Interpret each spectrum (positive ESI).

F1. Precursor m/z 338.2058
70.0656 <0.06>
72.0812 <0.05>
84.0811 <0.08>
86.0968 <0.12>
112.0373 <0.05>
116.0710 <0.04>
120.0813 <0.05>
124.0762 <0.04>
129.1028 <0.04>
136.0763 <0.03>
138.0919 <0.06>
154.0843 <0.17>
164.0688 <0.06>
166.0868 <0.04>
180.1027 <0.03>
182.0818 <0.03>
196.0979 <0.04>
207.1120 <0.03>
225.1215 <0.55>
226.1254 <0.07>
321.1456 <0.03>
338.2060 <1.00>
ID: Ion C15H29N3NaO4+, likely [M+Na]+ of C15H29N3O4; structure open. (p = 0.92). tR 152 s.
Peak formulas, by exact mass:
  70.0656 C4H8N+
  72.0812 C4H10N+
  84.0811 C5H10N+
  86.0968 C5H12N+
  112.0373 C3H7NNaO2+
  116.0710 C5H10NO2+
  120.0813 C8H10N+
  124.0762 C7H10NO+
  129.1028 C6H13N2O+
  136.0763 C8H10NO+
  138.0919 C8H12NO+
  154.0843 C6H13NNaO2+ (C9H16N2O2 lost)
  164.0688 C7H11NNaO2+ (C8H18N2O2 lost)
  166.0868 C9H12NO2+ (C6H17N2NaO2 lost)
  180.1027 C10H14NO2+ (C5H15N2NaO2 lost)
  182.0818 C9H12NO3+ (C6H17N2NaO lost)
  196.0979 C10H14NO3+ (C5H15N2NaO lost)
  207.1120 C9H16N2NaO2+ (C6H13NO2 lost)
  225.1215 C9H18N2NaO3+ (C6H11NO lost)
  338.2060 C15H29N3NaO4+ (precursor)

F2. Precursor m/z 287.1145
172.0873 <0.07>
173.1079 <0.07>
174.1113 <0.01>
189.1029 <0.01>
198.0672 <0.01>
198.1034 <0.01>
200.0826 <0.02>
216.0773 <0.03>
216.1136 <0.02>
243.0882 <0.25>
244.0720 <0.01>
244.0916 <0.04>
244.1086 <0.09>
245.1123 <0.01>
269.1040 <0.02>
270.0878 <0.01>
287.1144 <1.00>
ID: Ion formula C14H15N4O3+; adduct and structure open. Likely class: Pteridines and derivatives. (p = 1.00). tR 155 s.
Peak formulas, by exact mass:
  172.0873 C10H10N3+ (C4H5NO3 lost)
  173.1079 C11H13N2+ (C3H2N2O3 lost)
  189.1029 C11H13N2O+ (C3H2N2O2 lost)
  198.1034 C12H12N3+ (C2H3NO3 lost)
  200.0826 C11H10N3O+ (C3H5NO2 lost)
  216.0773 C11H10N3O2+ (C3H5NO lost)
  216.1136 C12H14N3O+ (C2HNO2 lost)
  243.0882 C12H11N4O2+ (C2H4O lost)
  244.1086 C13H14N3O2+ (HNCO lost)
  269.1040 C14H13N4O2+ (H2O lost)
  270.0878 C14H12N3O3+ (NH3 lost)
  287.1144 C14H15N4O3+ (precursor)

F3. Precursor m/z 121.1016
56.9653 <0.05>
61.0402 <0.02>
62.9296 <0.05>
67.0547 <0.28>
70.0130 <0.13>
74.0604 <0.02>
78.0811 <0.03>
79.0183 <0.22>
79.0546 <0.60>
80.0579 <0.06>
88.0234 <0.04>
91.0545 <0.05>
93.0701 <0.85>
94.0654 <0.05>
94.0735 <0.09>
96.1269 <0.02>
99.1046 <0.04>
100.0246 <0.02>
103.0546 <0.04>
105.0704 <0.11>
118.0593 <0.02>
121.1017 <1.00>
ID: Ion formula C9H13+; adduct and structure open. (p = 0.93). tR 156 s.
Peak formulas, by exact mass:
  67.0547 C5H7+ (C4H6 lost)
  79.0546 C6H7+ (C3H6 lost)
  91.0545 C7H7+ (C2H6 lost)
  93.0701 C7H9+ (C2H4 lost)
  105.0704 C8H9+ (CH4 lost)
  121.1017 C9H13+ (precursor)

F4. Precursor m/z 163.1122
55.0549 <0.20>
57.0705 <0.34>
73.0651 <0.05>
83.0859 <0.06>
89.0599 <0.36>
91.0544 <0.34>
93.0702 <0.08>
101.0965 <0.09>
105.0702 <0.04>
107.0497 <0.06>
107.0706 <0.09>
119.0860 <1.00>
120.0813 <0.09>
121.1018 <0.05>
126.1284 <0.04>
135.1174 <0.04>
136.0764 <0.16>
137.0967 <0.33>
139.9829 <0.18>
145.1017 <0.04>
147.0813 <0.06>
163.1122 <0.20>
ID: Ion formula C11H15O+; adduct and structure open. (p = 1.00). tR 158 s.
Peak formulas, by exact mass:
  55.0549 C4H7+ (C7H8O lost)
  57.0705 C4H9+ (C7H6O lost)
  73.0651 C4H9O+ (C7H6 lost)
  83.0859 C6H11+ (C5H4O lost)
  91.0544 C7H7+ (C4H8O lost)
  93.0702 C7H9+ (C4H6O lost)
  105.0702 C8H9+ (C3H6O lost)
  107.0497 C7H7O+ (C4H8 lost)
  119.0860 C9H11+ (C2H4O lost)
  121.1018 C9H13+ (C2H2O lost)
  135.1174 C10H15+ (CO lost)
  137.0967 C9H13O+ (C2H2 lost)
  145.1017 C11H13+ (H2O lost)
  147.0813 C10H11O+ (CH4 lost)
  163.1122 C11H15O+ (precursor)

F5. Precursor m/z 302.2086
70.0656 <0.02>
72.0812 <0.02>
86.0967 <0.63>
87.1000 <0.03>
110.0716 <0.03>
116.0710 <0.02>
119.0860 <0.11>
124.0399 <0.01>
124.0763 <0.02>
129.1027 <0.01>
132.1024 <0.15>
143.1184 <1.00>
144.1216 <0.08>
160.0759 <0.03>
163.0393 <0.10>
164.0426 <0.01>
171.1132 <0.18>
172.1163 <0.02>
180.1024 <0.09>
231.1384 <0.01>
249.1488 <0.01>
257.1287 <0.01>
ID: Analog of ValylIsoleucine (CCC(C)C(NC(=O)C(N)C(C)C)C(=O)O); mass difference +71.0371, +C3H5NO. Likely C14H27N3O4, observed as [M+H]+. Treat the relationship as a lead only. tR 160 s.
Peak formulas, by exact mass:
  70.0656 C4H8N+
  72.0812 C4H10N+
  86.0967 C5H12N+
  116.0710 C5H10NO2+ (C9H18N2O2 lost)
  129.1027 C6H13N2O+ (C8H15NO3 lost)
  132.1024 C6H14NO2+ (C8H14N2O2 lost)
  143.1184 C7H15N2O+ (C7H13NO3 lost)

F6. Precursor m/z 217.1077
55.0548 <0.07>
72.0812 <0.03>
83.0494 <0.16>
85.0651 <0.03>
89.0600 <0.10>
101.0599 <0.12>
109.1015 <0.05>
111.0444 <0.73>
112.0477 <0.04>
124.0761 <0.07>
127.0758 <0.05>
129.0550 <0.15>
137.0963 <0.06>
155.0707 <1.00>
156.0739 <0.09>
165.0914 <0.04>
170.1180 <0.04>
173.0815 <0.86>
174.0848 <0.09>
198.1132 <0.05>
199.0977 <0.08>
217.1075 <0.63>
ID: Ion formula C10H17O5+; adduct and structure open. (p = 0.99). tR 160 s.
Peak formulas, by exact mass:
  55.0548 C4H7+ (C6H10O5 lost)
  83.0494 C5H7O+ (C5H10O4 lost)
  89.0600 C4H9O2+ (C6H8O3 lost)
  101.0599 C5H9O2+ (C5H8O3 lost)
  109.1015 C8H13+ (C2H4O5 lost)
  111.0444 C6H7O2+ (C4H10O3 lost)
  127.0758 C7H11O2+ (C3H6O3 lost)
  129.0550 C6H9O3+ (C4H8O2 lost)
  137.0963 C9H13O+ (CH4O4 lost)
  155.0707 C8H11O3+ (C2H6O2 lost)
  173.0815 C8H13O4+ (C2H4O lost)
  199.0977 C10H15O4+ (H2O lost)
  217.1075 C10H17O5+ (precursor)

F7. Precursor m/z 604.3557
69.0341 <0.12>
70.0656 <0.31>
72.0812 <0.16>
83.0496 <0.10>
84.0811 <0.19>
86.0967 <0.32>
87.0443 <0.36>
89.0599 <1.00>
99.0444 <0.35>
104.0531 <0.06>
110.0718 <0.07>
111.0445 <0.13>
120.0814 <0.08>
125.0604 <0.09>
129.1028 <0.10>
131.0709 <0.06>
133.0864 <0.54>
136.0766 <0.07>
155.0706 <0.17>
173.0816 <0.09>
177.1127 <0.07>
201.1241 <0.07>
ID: Ion formula C26H54NO14+; adduct and structure open. (p = 0.97). tR 163 s.
Peak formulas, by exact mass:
  69.0341 C4H5O+
  83.0496 C5H7O+
  87.0443 C4H7O2+
  89.0599 C4H9O2+
  99.0444 C5H7O2+
  111.0445 C6H7O2+
  125.0604 C7H9O2+
  131.0709 C6H11O3+
  133.0864 C6H13O3+
  155.0706 C8H11O3+
  173.0816 C8H13O4+
  177.1127 C8H17O4+

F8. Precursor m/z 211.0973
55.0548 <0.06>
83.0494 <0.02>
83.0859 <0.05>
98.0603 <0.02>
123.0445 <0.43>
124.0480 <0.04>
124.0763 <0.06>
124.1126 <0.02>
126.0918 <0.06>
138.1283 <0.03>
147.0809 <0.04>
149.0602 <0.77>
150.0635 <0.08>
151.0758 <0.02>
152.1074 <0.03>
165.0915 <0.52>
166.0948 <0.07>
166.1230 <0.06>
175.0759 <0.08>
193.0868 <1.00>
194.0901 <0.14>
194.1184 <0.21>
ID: Ion C11H15O4+, likely [M+H]+ of C11H14O4; structure open. (p = 0.98). tR 164 s.
Chance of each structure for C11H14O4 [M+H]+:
  O=C(O)CCCCc1cc(O)cc(O)c1 (0.42)
  5-34DiHydroxyPhenylValeric acid, O=C(O)CCCCc1ccc(O)c(O)c1 (0.08)
  none of these (0.50)
Peak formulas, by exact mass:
  55.0548 C4H7+ (C7H8O4 lost)
  83.0859 C6H11+ (C5H4O4 lost)
  123.0445 C7H7O2+ (C4H8O2 lost)
  149.0602 C9H9O2+ (C2H6O2 lost)
  165.0915 C10H13O2+ (CH2O2 lost)
  175.0759 C11H11O2+ (2 H2O lost)
  193.0868 C11H13O3+ (H2O lost)

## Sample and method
Species: Homo sapiens
Mass spectrometer: Q Exactive
Extract: methanol-water (1:1)
Treatment: omnivore diet
Material: feces
Material form: aqueous
Method: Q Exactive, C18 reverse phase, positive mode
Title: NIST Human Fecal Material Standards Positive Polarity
